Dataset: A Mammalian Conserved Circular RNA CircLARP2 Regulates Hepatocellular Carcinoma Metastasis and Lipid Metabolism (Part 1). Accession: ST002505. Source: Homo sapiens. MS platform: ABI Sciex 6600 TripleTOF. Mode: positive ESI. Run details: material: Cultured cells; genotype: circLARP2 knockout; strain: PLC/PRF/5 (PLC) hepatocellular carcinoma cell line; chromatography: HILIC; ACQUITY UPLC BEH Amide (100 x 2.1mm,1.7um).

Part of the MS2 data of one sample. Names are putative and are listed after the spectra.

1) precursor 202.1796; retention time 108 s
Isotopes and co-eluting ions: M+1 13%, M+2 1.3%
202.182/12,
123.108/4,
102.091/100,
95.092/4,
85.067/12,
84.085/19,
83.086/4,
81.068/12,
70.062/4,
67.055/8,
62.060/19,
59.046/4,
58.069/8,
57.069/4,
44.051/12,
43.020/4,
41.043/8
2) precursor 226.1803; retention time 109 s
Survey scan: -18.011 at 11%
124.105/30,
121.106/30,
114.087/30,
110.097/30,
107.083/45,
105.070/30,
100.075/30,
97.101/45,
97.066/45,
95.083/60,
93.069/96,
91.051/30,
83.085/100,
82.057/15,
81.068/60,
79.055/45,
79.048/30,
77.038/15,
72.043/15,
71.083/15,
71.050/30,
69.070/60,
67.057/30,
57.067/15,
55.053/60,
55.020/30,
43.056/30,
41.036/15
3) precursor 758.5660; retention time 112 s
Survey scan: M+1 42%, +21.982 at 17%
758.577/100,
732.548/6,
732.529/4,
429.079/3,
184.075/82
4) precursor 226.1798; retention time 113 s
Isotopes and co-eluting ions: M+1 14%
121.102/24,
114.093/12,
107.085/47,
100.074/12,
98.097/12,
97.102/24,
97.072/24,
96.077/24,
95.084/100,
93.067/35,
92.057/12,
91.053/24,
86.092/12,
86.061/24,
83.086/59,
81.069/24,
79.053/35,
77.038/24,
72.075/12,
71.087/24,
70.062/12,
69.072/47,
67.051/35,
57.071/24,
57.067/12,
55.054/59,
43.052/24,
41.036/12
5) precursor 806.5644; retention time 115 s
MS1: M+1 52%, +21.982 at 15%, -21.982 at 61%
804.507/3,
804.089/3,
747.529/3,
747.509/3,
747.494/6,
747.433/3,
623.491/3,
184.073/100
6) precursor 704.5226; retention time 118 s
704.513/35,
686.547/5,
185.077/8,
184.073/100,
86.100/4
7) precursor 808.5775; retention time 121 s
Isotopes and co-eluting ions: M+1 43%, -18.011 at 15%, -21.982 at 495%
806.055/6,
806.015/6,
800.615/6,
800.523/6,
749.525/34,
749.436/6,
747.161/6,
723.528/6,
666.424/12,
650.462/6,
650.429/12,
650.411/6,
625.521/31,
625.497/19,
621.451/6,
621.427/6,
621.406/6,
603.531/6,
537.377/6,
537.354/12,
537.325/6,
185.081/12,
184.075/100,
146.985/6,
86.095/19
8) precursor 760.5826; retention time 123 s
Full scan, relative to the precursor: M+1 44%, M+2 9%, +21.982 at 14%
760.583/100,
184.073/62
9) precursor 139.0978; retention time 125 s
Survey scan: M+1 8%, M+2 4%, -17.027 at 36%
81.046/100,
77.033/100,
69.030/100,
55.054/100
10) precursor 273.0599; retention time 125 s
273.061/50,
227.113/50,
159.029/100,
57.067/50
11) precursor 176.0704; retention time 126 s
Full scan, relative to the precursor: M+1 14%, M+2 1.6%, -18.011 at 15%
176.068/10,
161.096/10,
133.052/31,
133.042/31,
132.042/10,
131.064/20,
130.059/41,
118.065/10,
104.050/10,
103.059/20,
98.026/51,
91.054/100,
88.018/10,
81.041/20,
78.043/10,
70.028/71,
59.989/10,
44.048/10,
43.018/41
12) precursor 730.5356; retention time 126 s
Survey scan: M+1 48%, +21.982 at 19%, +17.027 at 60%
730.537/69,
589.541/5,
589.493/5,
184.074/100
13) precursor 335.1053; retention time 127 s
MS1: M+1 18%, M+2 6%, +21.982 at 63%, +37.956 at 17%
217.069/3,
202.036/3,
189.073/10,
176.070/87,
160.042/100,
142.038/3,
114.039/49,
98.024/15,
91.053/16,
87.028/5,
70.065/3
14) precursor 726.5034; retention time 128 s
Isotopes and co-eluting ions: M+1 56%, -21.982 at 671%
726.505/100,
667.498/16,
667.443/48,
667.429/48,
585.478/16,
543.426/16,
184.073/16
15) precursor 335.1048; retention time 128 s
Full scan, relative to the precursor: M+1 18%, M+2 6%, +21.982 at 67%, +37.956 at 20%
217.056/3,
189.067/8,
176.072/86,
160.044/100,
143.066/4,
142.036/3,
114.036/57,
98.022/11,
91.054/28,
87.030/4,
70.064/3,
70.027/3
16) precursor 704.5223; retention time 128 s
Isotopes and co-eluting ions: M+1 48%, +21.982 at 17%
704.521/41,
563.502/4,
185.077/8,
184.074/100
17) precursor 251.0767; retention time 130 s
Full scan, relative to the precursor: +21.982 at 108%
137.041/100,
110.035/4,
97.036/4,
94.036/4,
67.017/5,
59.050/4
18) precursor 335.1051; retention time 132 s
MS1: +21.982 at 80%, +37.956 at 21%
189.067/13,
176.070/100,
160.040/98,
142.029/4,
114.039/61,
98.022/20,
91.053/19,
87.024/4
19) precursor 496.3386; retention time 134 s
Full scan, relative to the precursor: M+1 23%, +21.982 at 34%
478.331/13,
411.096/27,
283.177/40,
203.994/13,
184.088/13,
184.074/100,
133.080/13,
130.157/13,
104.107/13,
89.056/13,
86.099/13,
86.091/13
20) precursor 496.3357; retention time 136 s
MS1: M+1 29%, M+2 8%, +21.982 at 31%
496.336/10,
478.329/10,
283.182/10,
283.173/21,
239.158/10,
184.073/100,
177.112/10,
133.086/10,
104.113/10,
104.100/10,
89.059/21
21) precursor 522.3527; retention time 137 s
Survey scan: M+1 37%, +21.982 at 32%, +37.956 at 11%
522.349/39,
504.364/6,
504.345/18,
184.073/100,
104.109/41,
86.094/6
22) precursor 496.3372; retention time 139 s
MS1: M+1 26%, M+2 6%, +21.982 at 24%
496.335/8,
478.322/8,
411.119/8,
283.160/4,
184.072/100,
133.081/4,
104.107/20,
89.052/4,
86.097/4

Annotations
1 (202.1796): 4-Hydroxy-1-(2-hydroxyethyl)-2,2,6,6-tetramethylpiperidine, C11H23NO2, [M+H]+, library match (level 2). SMILES CC1(C)CC(O)CC(C)(C)N1CCO.
Fragment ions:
  57.069 C4H9+
  62.060 C2H8NO+
  67.055 C5H7+
  81.068 C6H9+
  83.086 C6H11+
  102.091 C5H12NO+
  202.182 precursor
2 (226.1803): Composition C13H24NO2+; not identified further.
Fragment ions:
  55.053 C4H7+
  69.070 C5H9+
  71.050 C4H7O+
  72.043 C3H6NO+
  77.038 C6H5+
  79.055 C6H7+
  81.068 C6H9+
  83.085 C6H11+
  93.069 C7H9+
  97.066 C6H9O+
  97.101 C7H13+
  100.075 C5H10NO+
  105.070 C8H9+
  110.097 C7H12N+
3 (758.5660): PC 34:2, C42H80NO8P, [M+H]+; phosphatidylcholine by its class-specific fragments.
Fragment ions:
  732.548 C40H79NO8P+ (loss of C2H2)
  758.577 precursor
4 (226.1798): Composition C13H24NO2+; not identified further.
Fragment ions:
  55.054 C4H7+
  57.071 C4H9+
  77.038 C6H5+
  79.053 C6H7+
  81.069 C6H9+
  83.086 C6H11+
  86.061 C4H8NO+
  95.084 C7H11+
  97.102 C7H13+
  98.097 C6H12N+
  107.085 C8H11+
  121.102 C9H13+
5 (806.5644): Lipid PC 38:6 (C46H80NO8P, [M+H]+); chains and positions are not fixed.
Fragment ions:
  184.073 C5H15NO4P+
  747.494 C43H72O8P+ (loss of C3H9N)
6 (704.5226): Fragments are those of a phosphatidylcholine. Mass fits PC 30:1, C38H74NO8P, as [M+H]+.
Fragment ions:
  184.073 C5H15NO4P+
  704.513 precursor
7 (808.5775): Composition C44H84NNaO8P+; not identified further. Class: Glycerophospholipids. This ion alone may not settle the call.
Fragment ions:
  86.095 C5H12N+
  146.985 C4H4O4P+
  621.427 C34H63NaO6P+
  650.411 C34H62NNaO7P+
8 (760.5826): Fragments are those of a phosphatidylcholine. Mass fits PC 34:1, C42H82NO8P, as [M+H]+.
Fragment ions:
  184.073 C5H15NO4P+
  760.583 precursor
9 (139.0978): Composition C6H11N4+; not identified further. Possibly formed in the source.
Fragment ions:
  55.054 C4H7+ (loss of C2H4N4)
  81.046 C4H5N2+ (loss of C2H6N2)
10 (273.0599): C10H10N4NaO4+; most likely C10H10N4O4 as [M+Na]+. No structure assigned. This ion alone may not settle the call.
11 (176.0704): Composition C10H10NO2+; not identified further. Possibly formed in the source.
Fragment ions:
  43.018 C2H3O+
  70.028 C3H4NO+
  91.054 C7H7+ (loss of C3H3NO2)
  104.050 C7H6N+ (loss of C3H4O2)
  118.065 C8H8N+ (loss of C2H2O2)
12 (730.5356): PC 32:2, C40H76NO8P, [M+H]+; phosphatidylcholine by its class-specific fragments.
Fragment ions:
  589.493 C34H70O5P+
  730.537 precursor
13 (335.1053): Level 2: Penicillin G | C16H18N2O4S | [M+H]+ | CC1(C)SC2C(N=C(O)Cc3ccccc3)C(=O)N2C1C(=O)O.
Fragment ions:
  70.065 C4H8N+
  98.024 C4H4NO2+
  160.042 C6H10NO2S+
  176.070 C10H10NO2+
  189.073 C12H13S+
14 (726.5034): Composition C38H74NNaO8P+; not identified further. This ion alone may not settle the call.
Fragment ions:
  667.429 C35H65NaO8P+ (loss of C3H9N)
  726.505 precursor
15 (335.1048): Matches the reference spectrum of Penicillin G. Formula C16H18N2O4S, ion [M+H]+, structure CC1(C)SC2C(N=C(O)Cc3ccccc3)C(=O)N2C1C(=O)O.
Fragment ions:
  70.064 C4H8N+
  91.054 C7H7+ benzyl/tropylium
  98.022 C4H4NO2+
  114.036 C5H8NS+
  160.044 C6H10NO2S+
  176.072 C7H14NO2S+
  189.067 C10H9N2O2+
16 (704.5223): phosphatidylcholine; PC 30:1; C38H74NO8P; [M+H]+.
17 (251.0767): C10H11N4O4+; most likely C10H10N4O4 as [M+H]+. No structure assigned.
Fragment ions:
  67.017 C4H3O+
Candidates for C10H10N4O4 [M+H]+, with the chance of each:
  O=c1[nH]cnc2c1ncn2C1OC(CO)=CC1O 7%
  O=c1[nH]cnc2c1ncn2C1C=C(O)C(CO)O1 (in silico) 4%
  not listed 89%
18 (335.1051): [M+H]+ of Penicillin G (C16H18N2O4S); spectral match. CC1(C)SC2C(N=C(O)Cc3ccccc3)C(=O)N2C1C(=O)O.
Fragment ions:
  98.022 C4H4NO2+
  160.040 C9H6NO2+
  176.070 C10H10NO2+
  189.067 C10H9N2O2+
19 (496.3386): LPC 16:0, C24H50NO7P, [M+H]+; lysophosphatidylcholine by its class-specific fragments.
Fragment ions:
  104.107 C5H14NO+
  478.331 C24H49NO6P+ (loss of H2O)
20 (496.3357): Composition C24H51NO7P+; not identified further. Class: Glycerophospholipids. Possibly formed in the source.
Fragment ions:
  184.073 C5H15NO4P+
  478.329 C24H49NO6P+ (loss of H2O)
  496.336 precursor
21 (522.3527): Composition C26H53NO7P+; not identified further. Class: Glycerophospholipids.
Fragment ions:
  184.073 C5H15NO4P+
  504.345 C26H51NO6P+ (loss of H2O)
22 (496.3372): Lipid: LPC 16:0 (C24H50NO7P, [M+H]+).
Fragment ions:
  104.107 C5H14NO+
  184.072 C5H15NO4P+
  496.335 precursor
